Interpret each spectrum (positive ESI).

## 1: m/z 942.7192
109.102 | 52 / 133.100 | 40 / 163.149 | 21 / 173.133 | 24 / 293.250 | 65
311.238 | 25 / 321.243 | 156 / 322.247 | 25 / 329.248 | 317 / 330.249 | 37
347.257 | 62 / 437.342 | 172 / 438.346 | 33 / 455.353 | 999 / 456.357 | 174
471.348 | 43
No annotation. Retention 12.6 min.

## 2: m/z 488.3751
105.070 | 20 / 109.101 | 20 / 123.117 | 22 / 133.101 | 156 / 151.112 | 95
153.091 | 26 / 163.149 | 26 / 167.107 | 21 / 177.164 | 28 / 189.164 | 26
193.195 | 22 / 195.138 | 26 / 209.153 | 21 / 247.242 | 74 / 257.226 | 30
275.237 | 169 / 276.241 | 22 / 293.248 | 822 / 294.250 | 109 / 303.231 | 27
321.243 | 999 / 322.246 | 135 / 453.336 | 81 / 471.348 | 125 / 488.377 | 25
Ion formula C30H50NO4+; adduct and structure open. Retention 12.6 min.
Annotated peaks: 488.377: precursor | 471.348: C30H47O4+ loss of NH3 | 453.336: C30H45O3+ loss of H2O + NH3 | 321.243: C20H33O3+ | 293.248: C19H33O2+ | 275.237: C19H31O+ | 247.242: C18H31+ | 151.112: C10H15O+

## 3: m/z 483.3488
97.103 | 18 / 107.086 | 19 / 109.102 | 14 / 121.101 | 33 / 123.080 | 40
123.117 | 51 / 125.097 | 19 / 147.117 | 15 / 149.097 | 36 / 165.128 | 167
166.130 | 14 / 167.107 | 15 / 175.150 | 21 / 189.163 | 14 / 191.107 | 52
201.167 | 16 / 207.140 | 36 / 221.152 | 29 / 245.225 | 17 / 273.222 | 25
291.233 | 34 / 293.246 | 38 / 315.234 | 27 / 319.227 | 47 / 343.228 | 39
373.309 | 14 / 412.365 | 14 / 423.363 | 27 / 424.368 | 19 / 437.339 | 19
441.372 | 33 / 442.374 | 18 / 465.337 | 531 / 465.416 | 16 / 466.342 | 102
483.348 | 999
Ion formula C31H47O4+; adduct and structure open. Retention 12.6 min.
Annotated peaks: 483.348: precursor | 465.337: C31H45O3+ loss of H2O | 343.228: C22H31O3+ | 319.227: C20H31O3+ | 315.234: C21H31O2+ | 291.233: C19H31O2+ | 273.222: C19H29O+ | 207.140: C13H19O2+ | 191.107: C12H15O2+ | 165.128: C11H17O+ | 149.097: C10H13O+ | 123.080: C8H11O+

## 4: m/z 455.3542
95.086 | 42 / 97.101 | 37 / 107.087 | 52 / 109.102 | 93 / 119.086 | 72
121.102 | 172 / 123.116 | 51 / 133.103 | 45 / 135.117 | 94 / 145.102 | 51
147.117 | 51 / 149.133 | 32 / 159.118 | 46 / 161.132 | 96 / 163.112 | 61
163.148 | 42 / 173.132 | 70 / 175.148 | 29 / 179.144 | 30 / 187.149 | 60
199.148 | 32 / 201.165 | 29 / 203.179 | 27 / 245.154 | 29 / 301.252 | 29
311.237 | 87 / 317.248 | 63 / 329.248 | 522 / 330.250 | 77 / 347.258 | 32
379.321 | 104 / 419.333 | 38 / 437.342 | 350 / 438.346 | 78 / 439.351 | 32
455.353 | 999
Ion formula C30H47O3+; adduct and structure open. Retention 12.6 min.
Annotated peaks: 455.353: precursor | 437.342: C30H45O2+ loss of H2O | 419.333: C30H43O+ loss of 2 H2O | 379.321: C24H43O3+ loss of C6H4 | 347.258: C22H35O3+ | 329.248: C22H33O2+ | 317.248: C21H33O2+ | 311.237: C22H31O+ | 301.252: C21H33O+ | 245.154: C16H21O2+ | 203.179: C15H23+ | 201.165: C15H21+ | 199.148: C15H19+ | 187.149: C14H19+ | 179.144: C12H19O+ | 173.132: C13H17+ | 163.112: C11H15O+ | 145.102: C11H13+ | 119.086: C9H11+ | 109.102: C8H13+ | 107.087: C8H11+ | 97.101: C7H13+ | 95.086: C7H11+

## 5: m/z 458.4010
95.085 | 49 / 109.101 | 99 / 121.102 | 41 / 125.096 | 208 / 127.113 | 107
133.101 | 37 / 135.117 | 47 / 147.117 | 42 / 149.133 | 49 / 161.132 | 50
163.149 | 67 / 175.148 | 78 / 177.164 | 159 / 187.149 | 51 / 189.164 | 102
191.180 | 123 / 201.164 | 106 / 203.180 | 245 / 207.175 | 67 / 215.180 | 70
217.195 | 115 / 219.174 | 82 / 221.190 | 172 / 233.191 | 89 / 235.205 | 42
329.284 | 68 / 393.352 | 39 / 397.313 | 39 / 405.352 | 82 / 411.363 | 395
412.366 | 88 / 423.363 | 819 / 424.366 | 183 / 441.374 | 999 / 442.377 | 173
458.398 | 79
Ion formula C30H52NO2+; adduct and structure open. Retention 12.6 min.
Annotated peaks: 458.398: precursor | 441.374: C30H49O2+ loss of NH3 | 423.363: C30H47O+ loss of H2O + NH3 | 411.363: C29H47O+ loss of CH5NO | 405.352: C30H45+ loss of 2 H2O + NH3 | 329.284: C23H37O+ | 235.205: C16H27O+ | 233.191: C16H25O+ | 221.190: C15H25O+ | 219.174: C15H23O+ | 217.195: C16H25+ | 215.180: C16H23+ | 207.175: C14H23O+ | 203.180: C15H23+ | 201.164: C15H21+ | 191.180: C14H23+ | 189.164: C14H21+ | 187.149: C14H19+ | 177.164: C13H21+ | 127.113: C8H15O+ | 125.096: C8H13O+ | 109.101: C8H13+ | 95.085: C7H11+

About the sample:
Source given for the study: eudicotyledons
Mass spectrometer: Maxis II q-TOF
Preparation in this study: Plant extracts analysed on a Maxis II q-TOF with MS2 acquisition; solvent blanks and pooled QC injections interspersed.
Data set: Various plant parts
